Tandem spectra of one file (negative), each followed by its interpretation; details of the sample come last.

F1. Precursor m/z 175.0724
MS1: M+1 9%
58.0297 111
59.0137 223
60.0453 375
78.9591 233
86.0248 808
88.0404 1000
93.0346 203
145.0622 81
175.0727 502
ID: Composition C6H11N2O4-; not identified further. Class: Carboxylic acids and derivatives. (p = 1.00). tR 2.8 min. CE 40.

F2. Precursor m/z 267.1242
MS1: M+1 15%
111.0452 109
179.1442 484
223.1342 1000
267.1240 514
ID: Fragment formulas: 223.1342 C13H19O3-, 179.1442 C12H19O-. Likely formula C14H20O5 ([M-H]-, ion C14H19O5-). (p = 0.97). tR 2.8 min. CE 40.
Chance of each structure for C14H20O5 [M-H]-: CCCCCc1oc(CCC(=O)O)c(C(=O)O)c1C (0.45); 2-(2-carboxyethyl)-4,5-dipropylfuran-3-carboxylic acid, CCCc1oc(CCC(=O)O)c(C(=O)O)c1CCC (0.04); other (0.51)

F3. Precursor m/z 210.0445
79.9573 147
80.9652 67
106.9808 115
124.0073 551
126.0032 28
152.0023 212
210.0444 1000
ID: Likely formula C6H13NO5S ([M-H]-, ion C6H12NO5S-). (p = 0.99). tR 2.9 min. CE 40.
Chance of each structure for C6H13NO5S [M-H]-: 2-(2-hydroxybutanoylamino)ethanesulfonic acid, CCC(O)C(=O)NCCS(=O)(=O)O (in silico) (0.05); CC(C)(O)C(=O)NCCS(=O)(=O)O (in silico) (0.05); other (0.90)

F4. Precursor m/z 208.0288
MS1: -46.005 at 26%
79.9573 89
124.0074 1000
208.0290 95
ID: Composition C6H10NO5S-; not identified further. (p = 0.99). tR 2.9 min. CE 40.

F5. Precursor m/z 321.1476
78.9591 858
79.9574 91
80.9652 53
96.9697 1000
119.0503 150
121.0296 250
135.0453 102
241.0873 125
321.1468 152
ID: Peaks explained: 135.0453 C8H7O2-, 121.0296 C7H5O2-, 119.0503 C8H7O-, 96.9697 H2O4P-, 78.9591 O3P-. Likely formula C14H27O6P ([M-H]-, ion C14H26O6P-). (p = 0.98). tR 2.9 min. CE 40.

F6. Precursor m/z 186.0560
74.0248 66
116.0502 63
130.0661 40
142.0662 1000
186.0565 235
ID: Peaks explained: 142.0662 C10H8N-, 116.0502 C8H6N-. Likely formula C11H9NO2 ([M-H]-, ion C11H8NO2-). (p = 0.96). tR 3.0 min. CE 40.

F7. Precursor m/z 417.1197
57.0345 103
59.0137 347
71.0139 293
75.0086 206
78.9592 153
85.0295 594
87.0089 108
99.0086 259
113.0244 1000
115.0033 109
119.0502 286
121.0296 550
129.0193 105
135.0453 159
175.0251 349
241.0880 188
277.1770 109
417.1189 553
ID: Likely formula C21H22O9 ([M-H]-, ion C21H21O9-). (p = 0.97). tR 3.0 min. CE 40.
Chance of each structure for C21H22O9 [M-H]-: Equol 4'-O-glucuronide, O=C(O)C1OC(Oc2ccc(C3COc4cc(O)ccc4C3)cc2)C(O)C(O)C1O (0.15); Equol 7-O-glucuronide, O=C(O)C1OC(Oc2ccc3c(c2)OCC(c2ccc(O)cc2)C3)C(O)C(O)C1O (0.13); other (0.72)

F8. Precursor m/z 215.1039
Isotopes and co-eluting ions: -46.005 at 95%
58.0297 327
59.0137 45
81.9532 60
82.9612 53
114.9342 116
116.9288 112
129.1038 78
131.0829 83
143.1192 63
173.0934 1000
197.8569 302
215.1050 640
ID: Composition C9H15N2O4-; not identified further. (p = 1.00). tR 3.1 min. CE 40.

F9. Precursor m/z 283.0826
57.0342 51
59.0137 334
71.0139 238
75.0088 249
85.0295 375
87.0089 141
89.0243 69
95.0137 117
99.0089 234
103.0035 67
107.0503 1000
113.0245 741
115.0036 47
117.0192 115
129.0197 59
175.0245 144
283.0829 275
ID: Neutral formula C13H16O7 ([M-H]-); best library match P-cresol glucuronide, SMILES OC1C(Oc2ccc(C)cc2)OC(C(=O)O)C(O)C1O. Stereochemistry is not determined. (Organic oxygen compounds > Organooxygen compounds). tR 3.2 min. CE 40.

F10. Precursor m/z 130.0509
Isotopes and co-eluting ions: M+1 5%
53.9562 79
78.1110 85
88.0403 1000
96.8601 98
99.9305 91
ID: Composition C5H8NO3-; not identified further. (p = 0.99). tR 3.2 min. CE 40.

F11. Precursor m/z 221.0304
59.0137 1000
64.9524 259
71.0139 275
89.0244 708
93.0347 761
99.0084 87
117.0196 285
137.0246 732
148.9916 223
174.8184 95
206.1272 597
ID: Main product ions: 117.0196 C4H5O4-, 99.0084 C4H3O3-, 89.0244 C3H5O3-, 71.0139 C3H3O2-, 59.0137 C2H3O2-. Ion C7H9O8-; neutral C7H10O8, RDBE 3; structure open. tR 3.3 min. CE 40.

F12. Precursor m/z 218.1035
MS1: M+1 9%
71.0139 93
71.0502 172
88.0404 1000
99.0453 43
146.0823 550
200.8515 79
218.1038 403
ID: Neutral formula C9H17NO5 ([M-H]-); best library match pantothenic acid, SMILES C(=O)(O)CCNC(=O)C(O)C(C)(C)CO. tR 3.4 min. CE 40.

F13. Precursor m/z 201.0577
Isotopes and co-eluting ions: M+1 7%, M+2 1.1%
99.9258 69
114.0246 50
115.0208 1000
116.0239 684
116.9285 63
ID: No annotation. tR 3.4 min. CE 40.

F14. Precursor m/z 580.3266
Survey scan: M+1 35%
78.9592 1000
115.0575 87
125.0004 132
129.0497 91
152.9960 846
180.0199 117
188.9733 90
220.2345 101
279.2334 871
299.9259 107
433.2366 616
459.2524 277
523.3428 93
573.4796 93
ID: Unknown. tR 3.4 min. CE 40.

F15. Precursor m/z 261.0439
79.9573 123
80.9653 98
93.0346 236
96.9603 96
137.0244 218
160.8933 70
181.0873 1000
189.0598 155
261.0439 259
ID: Assigned ions: 189.0598 C8H13O3S-, 181.0873 C10H13O3-, 137.0244 C7H5O3-, 96.9603 HO4S-, 93.0346 C6H5O-, 80.9653 HO3S-. Tentative composition C10H13O6S-. (p = 0.89). tR 3.5 min. CE 40.

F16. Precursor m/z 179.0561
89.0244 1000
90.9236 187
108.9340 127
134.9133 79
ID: Composition C6H11O6-; not identified further. (p = 1.00). tR 3.7 min. CE 40.

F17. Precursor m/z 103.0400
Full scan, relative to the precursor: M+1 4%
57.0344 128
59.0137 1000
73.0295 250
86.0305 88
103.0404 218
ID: Composition C4H7O3-; not identified further. (p = 1.00). tR 3.8 min. CE 40.

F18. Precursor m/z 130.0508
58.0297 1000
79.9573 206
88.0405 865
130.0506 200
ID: Composition C5H8NO3-; not identified further. (p = 0.96). tR 3.8 min. CE 40.

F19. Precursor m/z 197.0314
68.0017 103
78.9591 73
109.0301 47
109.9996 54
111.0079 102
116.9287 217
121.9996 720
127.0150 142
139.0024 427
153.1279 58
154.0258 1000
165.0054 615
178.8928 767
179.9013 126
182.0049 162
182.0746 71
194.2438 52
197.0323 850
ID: Assigned ions: 154.0258 C5H4N3O3-, 127.0150 C4H3N2O3-, 121.9996 C4N3O2-, 109.9996 C3N3O2-. Likely formula C6H6N4O4 ([M-H]-, ion C6H5N4O4-). (p = 0.98). tR 3.9 min. CE 40.
Chance of each structure for C6H6N4O4 [M-H]-: 1-methoxy-7,9-dihydro-3H-purine-2,6,8-trione, COn1c(=O)[nH]c2[nH]c(=O)[nH]c2c1=O (0.07); 9-methoxy-3,7-dihydropurine-2,6,8-trione, COn1c(=O)[nH]c2c(=O)[nH]c(=O)[nH]c21 (0.05); other (0.88)

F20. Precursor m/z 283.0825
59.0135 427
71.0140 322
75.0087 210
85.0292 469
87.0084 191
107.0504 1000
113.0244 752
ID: Assigned ions: 113.0244 C5H5O3-, 107.0504 C7H7O-. Formula C13H16O7, ion [M-H]-. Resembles P-cresol glucuronide (Cc1ccc(OC2OC(C(=O)O)C(O)C(O)C2O)cc1) but not peak for peak; possibly an isomer. tR 4.0 min. CE 40.

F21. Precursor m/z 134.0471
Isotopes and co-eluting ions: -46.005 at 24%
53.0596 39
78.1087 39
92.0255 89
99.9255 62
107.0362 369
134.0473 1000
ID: Main product ions: 107.0362 C4H3N4-, 92.0255 C4H2N3-. Composition C5H4N5-; not identified further. (p = 0.98). tR 4.0 min. CE 40.

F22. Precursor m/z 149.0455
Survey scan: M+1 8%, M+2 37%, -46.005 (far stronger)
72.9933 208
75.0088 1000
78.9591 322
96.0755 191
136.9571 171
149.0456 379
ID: Composition C5H9O5-; not identified further. (p = 0.99). tR 4.1 min. CE 40.

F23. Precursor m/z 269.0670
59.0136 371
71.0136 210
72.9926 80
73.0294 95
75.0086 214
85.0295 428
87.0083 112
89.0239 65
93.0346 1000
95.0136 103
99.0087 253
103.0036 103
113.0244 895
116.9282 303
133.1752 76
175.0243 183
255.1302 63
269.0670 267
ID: Fragments: 113.0244 C5H5O3-, 99.0087 C4H3O3-, 93.0346 C6H5O-, 85.0295 C4H5O2-, 75.0086 C2H3O3-, 59.0136 C2H3O2-. Level 2: Phenyl glucuronide | C12H14O7 | [M-H]- | OC(=O)C1OC(Oc2ccccc2)C(O)C(O)C1O Stereochemistry is not determined. Belongs to Organic oxygen compounds / Organooxygen compounds. tR 4.2 min. CE 40.

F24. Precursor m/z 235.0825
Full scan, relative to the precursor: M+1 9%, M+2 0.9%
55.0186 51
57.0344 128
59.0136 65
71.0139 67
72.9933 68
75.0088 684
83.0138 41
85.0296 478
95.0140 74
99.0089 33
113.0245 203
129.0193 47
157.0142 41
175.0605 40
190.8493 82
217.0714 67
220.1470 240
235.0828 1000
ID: Fragments: 113.0245 C5H5O3-, 85.0296 C4H5O2-, 75.0088 C2H3O3-, 57.0344 C3H5O-. Likely formula C9H16O7 ([M-H]-, ion C9H15O7-). (p = 0.96). tR 4.2 min. CE 40.

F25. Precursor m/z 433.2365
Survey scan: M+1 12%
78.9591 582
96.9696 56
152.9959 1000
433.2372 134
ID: Fragments: 152.9959 C3H6O5P-, 96.9696 H2O4P-, 78.9591 O3P-. Likely formula C21H39O7P ([M-H]-, ion C21H38O7P-). Class: Glycerophospholipids. (p = 1.00). tR 4.2 min. CE 40.

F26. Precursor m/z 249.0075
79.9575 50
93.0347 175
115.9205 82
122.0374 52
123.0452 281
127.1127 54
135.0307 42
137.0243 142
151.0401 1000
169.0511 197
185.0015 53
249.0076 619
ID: Main product ions: 169.0511 C8H9O4-, 151.0401 C8H7O3-, 123.0452 C7H7O2-. Likely formula C8H10O7S ([M-H]-, ion C8H9O7S-). Class: Organic sulfuric acids and derivatives. (p = 0.99). tR 4.3 min. CE 40.
Chance of each structure for C8H10O7S [M-H]-: O=S(=O)(O)Oc1cc(C(O)CO)ccc1O (in silico) (0.09); 3,4-Dihydroxyphenylglycol O-sulfate, O=S(=O)(O)Oc1ccc(C(O)CO)cc1O (0.09); other (0.82)

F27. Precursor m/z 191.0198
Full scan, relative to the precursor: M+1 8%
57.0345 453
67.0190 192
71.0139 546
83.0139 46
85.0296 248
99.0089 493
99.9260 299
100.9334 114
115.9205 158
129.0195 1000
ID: Likely formula C6H8O7 ([M-H]-, ion C6H7O7-). (p = 1.00). tR 4.6 min. CE 40.
Chance of each structure for C6H8O7 [M-H]-: Citric acid, O=C(O)CC(O)(CC(=O)O)C(=O)O (0.30); O=C(O)C1(O)C(=O)OC(CO)C1O (0.08); Isocitric acid, O=C(O)CC(C(=O)O)C(O)C(=O)O (0.07); galactaro-1,5-lactone, O=C1OC(C(=O)O)C(O)C(O)C1O (0.06); O=C(O)C(O)C1OC(O)C(=O)C1O (in silico) (0.03); other (0.46)

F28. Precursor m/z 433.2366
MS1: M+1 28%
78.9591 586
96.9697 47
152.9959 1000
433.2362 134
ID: Likely formula C21H39O7P ([M-H]-, ion C21H38O7P-). Class: Glycerophospholipids. (p = 1.00). tR 4.6 min. CE 40.

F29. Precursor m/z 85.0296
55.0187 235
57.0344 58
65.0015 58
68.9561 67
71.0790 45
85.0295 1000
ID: Likely formula C4H6O2 ([M-H]-, ion C4H5O2-). (p = 0.98). tR 4.6 min. CE 40.
Chance of each structure for C4H6O2 [M-H]-: Methacrylic acid, C=C(C)C(=O)O (0.16); Cyclopropane carboxylic acid, O=C(O)C1CC1 (0.07); Crotonic acid, CC=CC(=O)O (0.06); 3-methyl-2H-oxet-4-ol, CC1=C(O)OC1 (0.05); 1,4-Butynediol, OCC#CCO (0.04); other (0.62)

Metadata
Instrument: Thermo Q Exactive HF-X Orbitrap
Study design: Mice were infected intraperitoneally with Escherichia coli and serum was collected 48 hours later to study changes in microbial metabolites. Infected mice are compared with uninfected controls by non-targeted metabolomics.
Preparation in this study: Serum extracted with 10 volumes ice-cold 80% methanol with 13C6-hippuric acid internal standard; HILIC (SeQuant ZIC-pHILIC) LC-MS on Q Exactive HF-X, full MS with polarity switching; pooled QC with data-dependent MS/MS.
This injection: run type: pooled QC; method: negative ion data-dependent MS/MS; material: Blood (serum); chromatography: HILIC; SeQuant ZIC- pHILIC (150 x 2.1mm,5um)
Dataset: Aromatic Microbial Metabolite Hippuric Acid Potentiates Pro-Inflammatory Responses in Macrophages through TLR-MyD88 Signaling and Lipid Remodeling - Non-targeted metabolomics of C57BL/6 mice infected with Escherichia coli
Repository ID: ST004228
